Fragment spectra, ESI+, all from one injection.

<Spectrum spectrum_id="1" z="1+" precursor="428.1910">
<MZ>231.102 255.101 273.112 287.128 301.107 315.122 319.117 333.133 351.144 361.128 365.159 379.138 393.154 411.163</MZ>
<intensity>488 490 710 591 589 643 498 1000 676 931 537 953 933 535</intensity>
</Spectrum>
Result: Likely formula C20H26O9 ([M+NH4]+, ion C20H30NO9+). Estimated probability 0.99. Retention 388 s.
Fragment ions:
- m/z 231.102 C14H15O3+
- m/z 287.128 C17H19O4+
- m/z 301.107 C17H17O5+
- m/z 315.122 C18H19O5+
- m/z 319.117 C17H19O6+
- m/z 333.133 C18H21O6+ (C2H9NO3 lost)
- m/z 351.144 C18H23O7+ (C2H7NO2 lost)
- m/z 361.128 C19H21O7+ (CH9NO2 lost)
- m/z 365.159 C19H25O7+ (CH5NO2 lost)
- m/z 379.138 C19H23O8+ (CH7NO lost)

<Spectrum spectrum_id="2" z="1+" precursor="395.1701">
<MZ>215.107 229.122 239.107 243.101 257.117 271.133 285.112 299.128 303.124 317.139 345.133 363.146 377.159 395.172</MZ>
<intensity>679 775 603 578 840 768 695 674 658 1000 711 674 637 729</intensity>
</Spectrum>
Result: Ion formula C20H27O8+; adduct and structure open. Estimated probability 1.00. Retention 394 s.
Fragment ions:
- m/z 215.107 C14H15O2+
- m/z 229.122 C15H17O2+
- m/z 243.101 C15H15O3+
- m/z 257.117 C16H17O3+
- m/z 271.133 C17H19O3+
- m/z 285.112 C17H17O4+
- m/z 299.128 C18H19O4+ (C2H8O4 lost)
- m/z 303.124 C17H19O5+ (C3H8O3 lost)
- m/z 317.139 C18H21O5+ (C2H6O3 lost)
- m/z 345.133 C19H21O6+ (CH6O2 lost)
- m/z 363.146 C19H23O7+ (CH4O lost)
- m/z 395.172 precursor

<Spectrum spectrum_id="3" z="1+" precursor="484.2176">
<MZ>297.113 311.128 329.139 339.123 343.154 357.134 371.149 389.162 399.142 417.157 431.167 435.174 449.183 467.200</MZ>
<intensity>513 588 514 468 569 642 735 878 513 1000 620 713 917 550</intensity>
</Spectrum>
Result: Ion formula C23H34NO10+; adduct and structure open. Estimated probability 1.00. Retention 386 s.
Fragment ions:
- m/z 339.123 C20H19O5+
- m/z 343.154 C20H23O5+
- m/z 357.134 C20H21O6+
- m/z 371.149 C21H23O6+
- m/z 389.162 C21H25O7+ (C2H9NO3 lost)
- m/z 417.157 C22H25O8+ (CH9NO2 lost)
- m/z 449.183 C23H29O9+ (H2O + NH3 lost)

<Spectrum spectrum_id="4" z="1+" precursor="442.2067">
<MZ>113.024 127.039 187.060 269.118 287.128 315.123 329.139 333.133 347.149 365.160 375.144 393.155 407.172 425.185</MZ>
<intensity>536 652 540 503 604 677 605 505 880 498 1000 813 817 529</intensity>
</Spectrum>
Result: Likely formula C21H28O9 ([M+NH4]+, ion C21H32NO9+). Estimated probability 0.95. Retention 395 s.
Fragment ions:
- m/z 113.024 C5H5O3+
- m/z 127.039 C6H7O3+
- m/z 187.060 C8H11O5+
- m/z 315.123 C18H19O5+
- m/z 329.139 C19H21O5+
- m/z 333.133 C18H21O6+
- m/z 347.149 C19H23O6+ (C2H9NO3 lost)
- m/z 365.160 C19H25O7+ (C2H7NO2 lost)
- m/z 375.144 C20H23O7+ (CH9NO2 lost)
- m/z 393.155 C20H25O8+ (CH7NO lost)
- m/z 407.172 C21H27O8+ (H2O + NH3 lost)

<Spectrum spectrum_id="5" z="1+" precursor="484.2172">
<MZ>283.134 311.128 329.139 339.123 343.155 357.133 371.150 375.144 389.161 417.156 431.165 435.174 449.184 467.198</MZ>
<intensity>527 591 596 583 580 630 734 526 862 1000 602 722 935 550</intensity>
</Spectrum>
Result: Ion formula C23H34NO10+; adduct and structure open. Estimated probability 1.00. Retention 392 s.
Fragment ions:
- m/z 339.123 C20H19O5+
- m/z 343.155 C20H23O5+
- m/z 357.133 C20H21O6+
- m/z 371.150 C21H23O6+
- m/z 375.144 C20H23O7+
- m/z 389.161 C21H25O7+ (C2H9NO3 lost)
- m/z 417.156 C22H25O8+ (CH9NO2 lost)
- m/z 449.184 C23H29O9+ (H2O + NH3 lost)

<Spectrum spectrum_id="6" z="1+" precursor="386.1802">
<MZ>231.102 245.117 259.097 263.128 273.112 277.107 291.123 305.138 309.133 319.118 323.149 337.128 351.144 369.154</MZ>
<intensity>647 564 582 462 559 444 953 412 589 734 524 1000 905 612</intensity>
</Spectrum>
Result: Likely formula C18H24O8 ([M+NH4]+, ion C18H28NO8+). Estimated probability 0.97. Retention 388 s.
Fragment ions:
- m/z 245.117 C15H17O3+
- m/z 259.097 C15H15O4+
- m/z 263.128 C15H19O4+
- m/z 273.112 C16H17O4+
- m/z 277.107 C15H17O5+
- m/z 291.123 C16H19O5+ (C2H9NO3 lost)
- m/z 305.138 C17H21O5+ (CH7NO3 lost)
- m/z 309.133 C16H21O6+ (C2H7NO2 lost)
- m/z 319.118 C17H19O6+ (CH9NO2 lost)
- m/z 323.149 C17H23O6+ (CH5NO2 lost)
- m/z 337.128 C17H21O7+ (CH7NO lost)
- m/z 351.144 C18H23O7+ (H2O + NH3 lost)
- m/z 369.154 C18H25O8+ (NH3 lost)

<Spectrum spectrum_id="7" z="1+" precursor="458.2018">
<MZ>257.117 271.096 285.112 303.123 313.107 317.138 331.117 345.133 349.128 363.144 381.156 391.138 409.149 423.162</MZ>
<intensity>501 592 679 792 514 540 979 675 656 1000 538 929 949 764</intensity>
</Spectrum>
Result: Likely formula C21H28O10 ([M+NH4]+, ion C21H32NO10+). Estimated probability 0.96. Retention 403 s.
Fragment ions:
- m/z 313.107 C18H17O5+
- m/z 317.138 C18H21O5+
- m/z 331.117 C18H19O6+
- m/z 345.133 C19H21O6+
- m/z 349.128 C18H21O7+
- m/z 363.144 C19H23O7+ (C2H9NO3 lost)
- m/z 381.156 C19H25O8+ (C2H7NO2 lost)
- m/z 409.149 C20H25O9+ (CH7NO lost)

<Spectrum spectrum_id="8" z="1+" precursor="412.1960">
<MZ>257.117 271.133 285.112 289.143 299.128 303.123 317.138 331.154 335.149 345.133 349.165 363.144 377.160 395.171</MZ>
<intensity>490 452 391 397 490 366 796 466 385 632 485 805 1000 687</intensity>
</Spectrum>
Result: Likely formula C20H26O8 ([M+NH4]+, ion C20H30NO8+). Estimated probability 0.96. Retention 399 s.
Fragment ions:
- m/z 271.133 C17H19O3+
- m/z 285.112 C17H17O4+
- m/z 289.143 C17H21O4+
- m/z 299.128 C18H19O4+
- m/z 303.123 C17H19O5+
- m/z 317.138 C18H21O5+ (C2H9NO3 lost)
- m/z 331.154 C19H23O5+ (CH7NO3 lost)
- m/z 335.149 C18H23O6+ (C2H7NO2 lost)
- m/z 345.133 C19H21O6+ (CH9NO2 lost)
- m/z 349.165 C19H25O6+ (CH5NO2 lost)
- m/z 363.144 C19H23O7+ (CH7NO lost)
- m/z 377.160 C20H25O7+ (H2O + NH3 lost)
- m/z 395.171 C20H27O8+ (NH3 lost)

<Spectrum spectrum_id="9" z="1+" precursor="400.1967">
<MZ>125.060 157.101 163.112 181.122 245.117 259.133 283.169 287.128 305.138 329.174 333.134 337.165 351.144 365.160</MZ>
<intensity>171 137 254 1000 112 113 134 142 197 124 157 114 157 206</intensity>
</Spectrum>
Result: Likely formula C19H26O8 ([M+NH4]+, ion C19H30NO8+). Estimated probability 0.94. Retention 387 s.
Fragment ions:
- m/z 125.060 C7H9O2+
- m/z 157.101 C12H13+
- m/z 163.112 C11H15O+
- m/z 181.122 C11H17O2+
- m/z 259.133 C16H19O3+
- m/z 287.128 C17H19O4+
- m/z 305.138 C17H21O5+ (C2H9NO3 lost)
- m/z 333.134 C18H21O6+ (CH9NO2 lost)
- m/z 337.165 C18H25O6+ (CH5NO2 lost)
- m/z 351.144 C18H23O7+ (CH7NO lost)
- m/z 365.160 C19H25O7+ (H2O + NH3 lost)

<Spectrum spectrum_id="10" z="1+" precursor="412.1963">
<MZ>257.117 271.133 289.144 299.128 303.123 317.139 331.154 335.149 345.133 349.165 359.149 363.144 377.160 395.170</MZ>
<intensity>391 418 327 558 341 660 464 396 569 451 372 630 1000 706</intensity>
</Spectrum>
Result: Likely formula C20H26O8 ([M+NH4]+, ion C20H30NO8+). Estimated probability 0.97. Retention 386 s.
Fragment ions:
- m/z 271.133 C17H19O3+
- m/z 289.144 C17H21O4+
- m/z 299.128 C18H19O4+
- m/z 303.123 C17H19O5+
- m/z 317.139 C18H21O5+ (C2H9NO3 lost)
- m/z 331.154 C19H23O5+ (CH7NO3 lost)
- m/z 335.149 C18H23O6+ (C2H7NO2 lost)
- m/z 345.133 C19H21O6+ (CH9NO2 lost)
- m/z 349.165 C19H25O6+ (CH5NO2 lost)
- m/z 359.149 C20H23O6+ (2 H2O + NH3 lost)
- m/z 363.144 C19H23O7+ (CH7NO lost)
- m/z 377.160 C20H25O7+ (H2O + NH3 lost)
- m/z 395.170 C20H27O8+ (NH3 lost)

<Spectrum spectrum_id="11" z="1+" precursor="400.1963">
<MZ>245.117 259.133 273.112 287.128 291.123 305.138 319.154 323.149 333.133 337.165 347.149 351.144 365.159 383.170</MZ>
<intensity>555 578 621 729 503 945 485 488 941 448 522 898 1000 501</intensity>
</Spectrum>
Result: Likely formula C19H26O8 ([M+NH4]+, ion C19H30NO8+). Estimated probability 0.99. Retention 394 s.
Fragment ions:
- m/z 259.133 C16H19O3+
- m/z 273.112 C16H17O4+
- m/z 287.128 C17H19O4+
- m/z 291.123 C16H19O5+
- m/z 305.138 C17H21O5+ (C2H9NO3 lost)
- m/z 319.154 C18H23O5+ (CH7NO3 lost)
- m/z 323.149 C17H23O6+ (C2H7NO2 lost)
- m/z 333.133 C18H21O6+ (CH9NO2 lost)
- m/z 337.165 C18H25O6+ (CH5NO2 lost)
- m/z 347.149 C19H23O6+ (2 H2O + NH3 lost)
- m/z 351.144 C18H23O7+ (CH7NO lost)
- m/z 365.159 C19H25O7+ (H2O + NH3 lost)
- m/z 383.170 C19H27O8+ (NH3 lost)

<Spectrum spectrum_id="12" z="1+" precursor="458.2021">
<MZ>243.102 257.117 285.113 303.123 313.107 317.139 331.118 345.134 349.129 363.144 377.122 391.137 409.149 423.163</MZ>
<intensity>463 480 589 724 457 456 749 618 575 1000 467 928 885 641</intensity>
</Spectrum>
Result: Likely formula C21H28O10 ([M+NH4]+, ion C21H32NO10+). Estimated probability 0.98. Retention 397 s.
Fragment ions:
- m/z 243.102 C15H15O3+
- m/z 313.107 C18H17O5+
- m/z 317.139 C18H21O5+
- m/z 331.118 C18H19O6+
- m/z 345.134 C19H21O6+
- m/z 349.129 C18H21O7+
- m/z 363.144 C19H23O7+ (C2H9NO3 lost)
- m/z 409.149 C20H25O9+ (CH7NO lost)

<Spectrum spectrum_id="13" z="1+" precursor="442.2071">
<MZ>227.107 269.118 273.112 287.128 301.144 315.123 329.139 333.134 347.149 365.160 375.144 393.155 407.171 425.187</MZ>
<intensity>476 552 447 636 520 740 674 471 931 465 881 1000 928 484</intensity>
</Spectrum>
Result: Likely formula C21H28O9 ([M+NH4]+, ion C21H32NO9+). Estimated probability 0.97. Retention 400 s.
Fragment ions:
- m/z 227.107 C15H15O2+
- m/z 301.144 C18H21O4+
- m/z 315.123 C18H19O5+
- m/z 329.139 C19H21O5+
- m/z 333.134 C18H21O6+
- m/z 347.149 C19H23O6+ (C2H9NO3 lost)
- m/z 365.160 C19H25O7+ (C2H7NO2 lost)
- m/z 375.144 C20H23O7+ (CH9NO2 lost)
- m/z 393.155 C20H25O8+ (CH7NO lost)
- m/z 407.171 C21H27O8+ (H2O + NH3 lost)

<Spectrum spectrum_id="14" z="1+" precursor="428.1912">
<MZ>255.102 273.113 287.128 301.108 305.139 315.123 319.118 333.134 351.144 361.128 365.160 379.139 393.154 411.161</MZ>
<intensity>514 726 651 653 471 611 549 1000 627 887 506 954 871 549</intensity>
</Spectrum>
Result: Likely formula C20H26O9 ([M+NH4]+, ion C20H30NO9+). Estimated probability 0.99. Retention 394 s.
Fragment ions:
- m/z 287.128 C17H19O4+
- m/z 301.108 C17H17O5+
- m/z 305.139 C17H21O5+
- m/z 315.123 C18H19O5+
- m/z 319.118 C17H19O6+
- m/z 333.134 C18H21O6+ (C2H9NO3 lost)
- m/z 351.144 C18H23O7+ (C2H7NO2 lost)
- m/z 361.128 C19H21O7+ (CH9NO2 lost)
- m/z 365.160 C19H25O7+ (CH5NO2 lost)
- m/z 379.139 C19H23O8+ (CH7NO lost)
- m/z 393.154 C20H25O8+ (H2O + NH3 lost)

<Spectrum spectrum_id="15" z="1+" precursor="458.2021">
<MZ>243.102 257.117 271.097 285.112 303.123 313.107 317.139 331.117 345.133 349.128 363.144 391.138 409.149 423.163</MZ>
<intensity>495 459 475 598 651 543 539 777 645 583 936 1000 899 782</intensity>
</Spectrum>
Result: Likely formula C21H28O10 ([M+NH4]+, ion C21H32NO10+). Estimated probability 0.98. Retention 391 s.
Fragment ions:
- m/z 243.102 C15H15O3+
- m/z 313.107 C18H17O5+
- m/z 317.139 C18H21O5+
- m/z 331.117 C18H19O6+
- m/z 345.133 C19H21O6+
- m/z 349.128 C18H21O7+
- m/z 363.144 C19H23O7+ (C2H9NO3 lost)
- m/z 391.138 C20H23O8+ (CH9NO2 lost)

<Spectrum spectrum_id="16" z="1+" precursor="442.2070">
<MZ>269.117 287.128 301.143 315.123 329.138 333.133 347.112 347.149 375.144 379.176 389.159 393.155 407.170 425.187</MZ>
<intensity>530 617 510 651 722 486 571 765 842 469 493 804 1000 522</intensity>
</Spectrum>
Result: Likely formula C21H28O9 ([M+NH4]+, ion C21H32NO9+). Estimated probability 0.99. Retention 389 s.
Fragment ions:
- m/z 301.143 C18H21O4+
- m/z 315.123 C18H19O5+
- m/z 329.138 C19H21O5+
- m/z 333.133 C18H21O6+
- m/z 347.112 C18H19O7+ (C3H13NO2 lost)
- m/z 347.149 C19H23O6+ (C2H9NO3 lost)
- m/z 375.144 C20H23O7+ (CH9NO2 lost)
- m/z 379.176 C20H27O7+ (CH5NO2 lost)
- m/z 389.159 C21H25O7+ (2 H2O + NH3 lost)
- m/z 393.155 C20H25O8+ (CH7NO lost)
- m/z 407.170 C21H27O8+ (H2O + NH3 lost)

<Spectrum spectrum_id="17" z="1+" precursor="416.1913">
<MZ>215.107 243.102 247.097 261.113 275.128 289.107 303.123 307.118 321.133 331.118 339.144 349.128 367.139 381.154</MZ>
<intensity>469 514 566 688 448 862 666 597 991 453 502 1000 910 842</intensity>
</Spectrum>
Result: Likely formula C19H26O9 ([M+NH4]+, ion C19H30NO9+). Estimated probability 0.97. Retention 386 s.
Fragment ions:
- m/z 215.107 C14H15O2+
- m/z 275.128 C16H19O4+
- m/z 289.107 C16H17O5+
- m/z 303.123 C17H19O5+
- m/z 307.118 C16H19O6+
- m/z 321.133 C17H21O6+ (C2H9NO3 lost)
- m/z 331.118 C18H19O6+ (CH11NO3 lost)
- m/z 339.144 C17H23O7+ (C2H7NO2 lost)
- m/z 349.128 C18H21O7+ (CH9NO2 lost)
- m/z 367.139 C18H23O8+ (CH7NO lost)
- m/z 381.154 C19H25O8+ (H2O + NH3 lost)

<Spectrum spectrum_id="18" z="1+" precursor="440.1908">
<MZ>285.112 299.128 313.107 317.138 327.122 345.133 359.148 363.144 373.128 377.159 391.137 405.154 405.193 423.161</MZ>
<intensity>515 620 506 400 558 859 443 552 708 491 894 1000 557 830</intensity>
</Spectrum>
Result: Ion formula C21H30NO9+; adduct and structure open. Estimated probability 0.99. Retention 385 s.
Fragment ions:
- m/z 299.128 C18H19O4+
- m/z 313.107 C18H17O5+
- m/z 317.138 C18H21O5+
- m/z 327.122 C19H19O5+
- m/z 345.133 C19H21O6+ (C2H9NO3 lost)
- m/z 359.148 C20H23O6+ (CH7NO3 lost)
- m/z 363.144 C19H23O7+ (C2H7NO2 lost)
- m/z 373.128 C20H21O7+ (CH9NO2 lost)
- m/z 377.159 C20H25O7+ (CH5NO2 lost)
- m/z 405.154 C21H25O8+ (H2O + NH3 lost)

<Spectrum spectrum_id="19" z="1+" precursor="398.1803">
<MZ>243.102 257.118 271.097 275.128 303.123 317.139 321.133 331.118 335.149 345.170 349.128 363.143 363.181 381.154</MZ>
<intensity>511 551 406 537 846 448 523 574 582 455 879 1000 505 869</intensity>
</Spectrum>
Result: Ion formula C19H28NO8+; adduct and structure open. Estimated probability 1.00. Retention 388 s.
Fragment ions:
- m/z 257.118 C16H17O3+
- m/z 271.097 C16H15O4+
- m/z 275.128 C16H19O4+
- m/z 303.123 C17H19O5+ (C2H9NO3 lost)
- m/z 317.139 C18H21O5+ (CH7NO3 lost)
- m/z 321.133 C17H21O6+ (C2H7NO2 lost)
- m/z 331.118 C18H19O6+ (CH9NO2 lost)
- m/z 335.149 C18H23O6+ (CH5NO2 lost)
- m/z 349.128 C18H21O7+ (CH7NO lost)
- m/z 363.143 C19H23O7+ (H2O + NH3 lost)
- m/z 381.154 C19H25O8+ (NH3 lost)

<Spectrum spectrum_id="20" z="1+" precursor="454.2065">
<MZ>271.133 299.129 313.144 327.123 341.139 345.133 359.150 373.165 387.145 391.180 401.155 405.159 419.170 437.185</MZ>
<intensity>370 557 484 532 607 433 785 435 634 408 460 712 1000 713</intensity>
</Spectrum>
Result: Likely formula C22H28O9 ([M+NH4]+, ion C22H32NO9+). Estimated probability 0.98. Retention 385 s.
Fragment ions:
- m/z 271.133 C17H19O3+
- m/z 313.144 C19H21O4+
- m/z 327.123 C19H19O5+
- m/z 341.139 C20H21O5+
- m/z 345.133 C19H21O6+
- m/z 359.150 C20H23O6+ (C2H9NO3 lost)
- m/z 373.165 C21H25O6+ (CH7NO3 lost)
- m/z 387.145 C21H23O7+ (CH9NO2 lost)
- m/z 419.170 C22H27O8+ (H2O + NH3 lost)

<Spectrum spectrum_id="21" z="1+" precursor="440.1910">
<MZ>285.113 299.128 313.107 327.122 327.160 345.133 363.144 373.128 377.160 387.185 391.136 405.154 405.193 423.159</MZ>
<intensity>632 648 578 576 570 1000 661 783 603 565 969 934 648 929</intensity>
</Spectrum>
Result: Ion formula C21H30NO9+; adduct and structure open. Estimated probability 0.99. Retention 399 s.
Fragment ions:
- m/z 299.128 C18H19O4+
- m/z 313.107 C18H17O5+
- m/z 327.122 C19H19O5+
- m/z 327.160 C20H23O4+
- m/z 345.133 C19H21O6+ (C2H9NO3 lost)
- m/z 363.144 C19H23O7+ (C2H7NO2 lost)
- m/z 373.128 C20H21O7+ (CH9NO2 lost)
- m/z 377.160 C20H25O7+ (CH5NO2 lost)
- m/z 405.154 C21H25O8+ (H2O + NH3 lost)

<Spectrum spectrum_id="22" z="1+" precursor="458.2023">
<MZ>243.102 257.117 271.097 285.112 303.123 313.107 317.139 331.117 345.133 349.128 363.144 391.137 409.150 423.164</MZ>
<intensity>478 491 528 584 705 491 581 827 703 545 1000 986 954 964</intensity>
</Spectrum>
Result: Likely formula C21H28O10 ([M+NH4]+, ion C21H32NO10+). Estimated probability 0.97. Retention 385 s.
Fragment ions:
- m/z 243.102 C15H15O3+
- m/z 313.107 C18H17O5+
- m/z 317.139 C18H21O5+
- m/z 331.117 C18H19O6+
- m/z 345.133 C19H21O6+
- m/z 349.128 C18H21O7+
- m/z 363.144 C19H23O7+ (C2H9NO3 lost)
- m/z 409.150 C20H25O9+ (CH7NO lost)
- m/z 423.164 C21H27O9+ (H2O + NH3 lost)

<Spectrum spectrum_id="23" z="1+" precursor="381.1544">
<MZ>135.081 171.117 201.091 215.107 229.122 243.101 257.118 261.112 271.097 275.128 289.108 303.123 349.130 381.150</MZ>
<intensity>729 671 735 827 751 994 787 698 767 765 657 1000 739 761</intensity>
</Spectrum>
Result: Not annotated. Retention 396 s.

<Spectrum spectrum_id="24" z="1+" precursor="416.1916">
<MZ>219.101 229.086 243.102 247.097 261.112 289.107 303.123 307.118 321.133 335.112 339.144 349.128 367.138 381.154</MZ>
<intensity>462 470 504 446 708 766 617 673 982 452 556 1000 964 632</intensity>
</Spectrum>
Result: Likely formula C19H26O9 ([M+NH4]+, ion C19H30NO9+). Estimated probability 0.98. Retention 400 s.
Fragment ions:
- m/z 219.101 C13H15O3+
- m/z 289.107 C16H17O5+
- m/z 303.123 C17H19O5+
- m/z 307.118 C16H19O6+
- m/z 321.133 C17H21O6+ (C2H9NO3 lost)
- m/z 335.112 C17H19O7+ (C2H11NO2 lost)
- m/z 339.144 C17H23O7+ (C2H7NO2 lost)
- m/z 349.128 C18H21O7+ (CH9NO2 lost)
- m/z 381.154 C19H25O8+ (H2O + NH3 lost)

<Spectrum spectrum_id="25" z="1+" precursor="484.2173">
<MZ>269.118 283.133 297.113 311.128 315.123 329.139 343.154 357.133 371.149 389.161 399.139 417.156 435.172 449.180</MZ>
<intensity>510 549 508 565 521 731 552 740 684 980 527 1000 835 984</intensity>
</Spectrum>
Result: Likely formula C23H30O10 ([M+NH4]+, ion C23H34NO10+). Estimated probability 0.96. Retention 404 s.
Fragment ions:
- m/z 343.154 C20H23O5+
- m/z 357.133 C20H21O6+
- m/z 371.149 C21H23O6+
- m/z 389.161 C21H25O7+ (C2H9NO3 lost)
- m/z 417.156 C22H25O8+ (CH9NO2 lost)
- m/z 449.180 C23H29O9+ (H2O + NH3 lost)

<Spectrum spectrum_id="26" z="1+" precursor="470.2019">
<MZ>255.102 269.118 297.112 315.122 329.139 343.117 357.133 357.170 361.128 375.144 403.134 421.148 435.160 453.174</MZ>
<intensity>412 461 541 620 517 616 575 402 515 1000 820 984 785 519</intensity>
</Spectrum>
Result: Likely formula C22H28O10 ([M+NH4]+, ion C22H32NO10+). Estimated probability 0.95. Retention 396 s.
Fragment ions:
- m/z 255.102 C16H15O3+
- m/z 329.139 C19H21O5+
- m/z 343.117 C19H19O6+
- m/z 357.133 C20H21O6+
- m/z 357.170 C21H25O5+
- m/z 361.128 C19H21O7+
- m/z 375.144 C20H23O7+ (C2H9NO3 lost)

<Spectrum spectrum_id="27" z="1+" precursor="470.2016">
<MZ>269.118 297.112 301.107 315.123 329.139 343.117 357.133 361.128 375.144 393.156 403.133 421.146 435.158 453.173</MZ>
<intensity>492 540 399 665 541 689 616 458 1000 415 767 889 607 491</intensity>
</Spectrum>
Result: Ion formula C22H32NO10+; adduct and structure open. Estimated probability 1.00. Retention 402 s.
Fragment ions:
- m/z 329.139 C19H21O5+
- m/z 343.117 C19H19O6+
- m/z 357.133 C20H21O6+
- m/z 361.128 C19H21O7+
- m/z 375.144 C20H23O7+ (C2H9NO3 lost)
- m/z 393.156 C20H25O8+ (C2H7NO2 lost)

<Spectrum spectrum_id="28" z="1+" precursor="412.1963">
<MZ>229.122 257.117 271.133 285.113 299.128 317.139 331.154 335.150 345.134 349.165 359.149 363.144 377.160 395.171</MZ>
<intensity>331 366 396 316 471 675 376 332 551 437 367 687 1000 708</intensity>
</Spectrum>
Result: Likely formula C20H26O8 ([M+NH4]+, ion C20H30NO8+). Estimated probability 0.97. Retention 393 s.
Fragment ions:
- m/z 229.122 C15H17O2+
- m/z 271.133 C17H19O3+
- m/z 285.113 C17H17O4+
- m/z 299.128 C18H19O4+
- m/z 317.139 C18H21O5+ (C2H9NO3 lost)
- m/z 331.154 C19H23O5+ (CH7NO3 lost)
- m/z 335.150 C18H23O6+ (C2H7NO2 lost)
- m/z 345.134 C19H21O6+ (CH9NO2 lost)
- m/z 349.165 C19H25O6+ (CH5NO2 lost)
- m/z 359.149 C20H23O6+ (2 H2O + NH3 lost)
- m/z 363.144 C19H23O7+ (CH7NO lost)
- m/z 377.160 C20H25O7+ (H2O + NH3 lost)
- m/z 395.171 C20H27O8+ (NH3 lost)

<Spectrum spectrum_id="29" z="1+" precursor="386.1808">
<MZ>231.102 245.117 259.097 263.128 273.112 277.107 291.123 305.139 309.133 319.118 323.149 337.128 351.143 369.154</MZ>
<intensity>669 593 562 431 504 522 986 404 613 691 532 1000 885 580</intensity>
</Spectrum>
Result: Ion formula C18H28NO8+; adduct and structure open. Estimated probability 1.00. Retention 396 s.
Fragment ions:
- m/z 245.117 C15H17O3+
- m/z 259.097 C15H15O4+
- m/z 263.128 C15H19O4+
- m/z 273.112 C16H17O4+
- m/z 277.107 C15H17O5+
- m/z 291.123 C16H19O5+ (C2H9NO3 lost)
- m/z 305.139 C17H21O5+ (CH7NO3 lost)
- m/z 309.133 C16H21O6+ (C2H7NO2 lost)
- m/z 319.118 C17H19O6+ (CH9NO2 lost)
- m/z 323.149 C17H23O6+ (CH5NO2 lost)
- m/z 337.128 C17H21O7+ (CH7NO lost)
- m/z 351.143 C18H23O7+ (H2O + NH3 lost)

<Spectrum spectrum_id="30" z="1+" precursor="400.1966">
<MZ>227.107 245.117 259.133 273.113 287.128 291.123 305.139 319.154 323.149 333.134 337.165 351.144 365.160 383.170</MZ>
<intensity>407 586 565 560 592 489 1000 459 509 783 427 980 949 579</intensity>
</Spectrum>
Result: Likely formula C19H26O8 ([M+NH4]+, ion C19H30NO8+). Estimated probability 0.97. Retention 404 s.
Fragment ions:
- m/z 259.133 C16H19O3+
- m/z 273.113 C16H17O4+
- m/z 287.128 C17H19O4+
- m/z 291.123 C16H19O5+
- m/z 305.139 C17H21O5+ (C2H9NO3 lost)
- m/z 319.154 C18H23O5+ (CH7NO3 lost)
- m/z 323.149 C17H23O6+ (C2H7NO2 lost)
- m/z 333.134 C18H21O6+ (CH9NO2 lost)
- m/z 337.165 C18H25O6+ (CH5NO2 lost)
- m/z 351.144 C18H23O7+ (CH7NO lost)
- m/z 365.160 C19H25O7+ (H2O + NH3 lost)
- m/z 383.170 C19H27O8+ (NH3 lost)

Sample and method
Source given for the study: environmental samples
Instrument: Q Exactive
Preparation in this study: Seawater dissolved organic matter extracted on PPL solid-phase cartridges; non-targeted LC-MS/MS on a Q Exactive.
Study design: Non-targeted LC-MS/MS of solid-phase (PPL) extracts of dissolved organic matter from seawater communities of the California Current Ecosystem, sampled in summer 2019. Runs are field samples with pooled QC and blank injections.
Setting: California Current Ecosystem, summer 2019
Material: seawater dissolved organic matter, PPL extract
Extract: PPL solid-phase extraction
Title: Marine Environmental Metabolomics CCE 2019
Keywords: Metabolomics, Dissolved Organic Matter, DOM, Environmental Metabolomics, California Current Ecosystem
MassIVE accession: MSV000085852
